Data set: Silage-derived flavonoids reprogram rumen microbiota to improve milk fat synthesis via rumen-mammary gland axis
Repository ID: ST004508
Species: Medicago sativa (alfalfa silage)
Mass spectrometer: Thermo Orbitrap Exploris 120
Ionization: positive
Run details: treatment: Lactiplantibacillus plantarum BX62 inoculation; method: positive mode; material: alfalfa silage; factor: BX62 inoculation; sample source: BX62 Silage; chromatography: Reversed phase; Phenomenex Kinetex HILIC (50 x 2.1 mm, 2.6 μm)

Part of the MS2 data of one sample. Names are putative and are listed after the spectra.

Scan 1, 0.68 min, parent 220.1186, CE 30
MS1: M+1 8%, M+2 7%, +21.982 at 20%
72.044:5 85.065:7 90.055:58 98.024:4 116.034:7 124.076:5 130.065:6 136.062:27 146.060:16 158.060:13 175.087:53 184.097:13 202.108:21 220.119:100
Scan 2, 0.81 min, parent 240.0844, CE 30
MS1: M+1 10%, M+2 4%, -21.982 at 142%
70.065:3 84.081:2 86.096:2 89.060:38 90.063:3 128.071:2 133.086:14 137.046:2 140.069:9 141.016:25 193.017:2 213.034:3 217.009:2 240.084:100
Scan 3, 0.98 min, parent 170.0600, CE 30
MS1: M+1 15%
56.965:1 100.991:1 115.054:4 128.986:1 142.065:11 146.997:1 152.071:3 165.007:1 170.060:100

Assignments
1 (220.1186): Best structure, with high confidence: pantothenic acid, CC(C)(CO)C(O)C(=O)NCCC(=O)O (C9H17NO5, [M+H]+).
Possible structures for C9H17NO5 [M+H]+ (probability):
- pantothenic acid, CC(C)(CO)C(O)C(=O)NCCC(=O)O 0.92
- other 0.08
Annotated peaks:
- 72.044: C3H6NO+
- 85.065: C5H9O+
- 90.055: C3H8NO2+
- 98.024: C4H4NO2+
- 116.034: C4H6NO3+ from *C(=O)NCCC(=O)O
- 124.076: C7H10NO+ (loss of C2H8O4)
- 130.065: C9H8N+ (loss of H10O5)
- 184.097: C9H14NO3+ (loss of 2 H2O)
- 202.108: C9H16NO4+ (loss of H2O)
- 220.119: C9H18NO5+ precursor
2 (240.0844): Likely formula C9H15NO5 ([M+Na]+, ion C9H15NNaO5+). Likely class: Carboxylic acids and derivatives. Estimated probability 0.98.
Possible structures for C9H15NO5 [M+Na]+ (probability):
- 2-(3-carboxypropanoylamino)-3-methylbutanoic acid, CC(C)C(NC(=O)CCC(=O)O)C(=O)O 0.28
- other 0.72
Annotated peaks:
- 70.065: C4H8N+
- 84.081: C5H10N+
- 86.096: C5H12N+
- 89.060: C4H9O2+
- 128.071: C6H10NO2+
- 133.086: C6H13O3+
- 140.069: C5H11NNaO2+
- 141.016: C4H6NaO4+ (loss of C5H9NO)
- 240.084: C9H15NNaO5+ precursor
3 (170.0600): Composition C11H8NO+; not identified further. Estimated probability 0.99.
Annotated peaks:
- 115.054: C9H7+ (loss of C2HNO)
- 142.065: C10H8N+ (loss of CO)
- 170.060: C11H8NO+ precursor
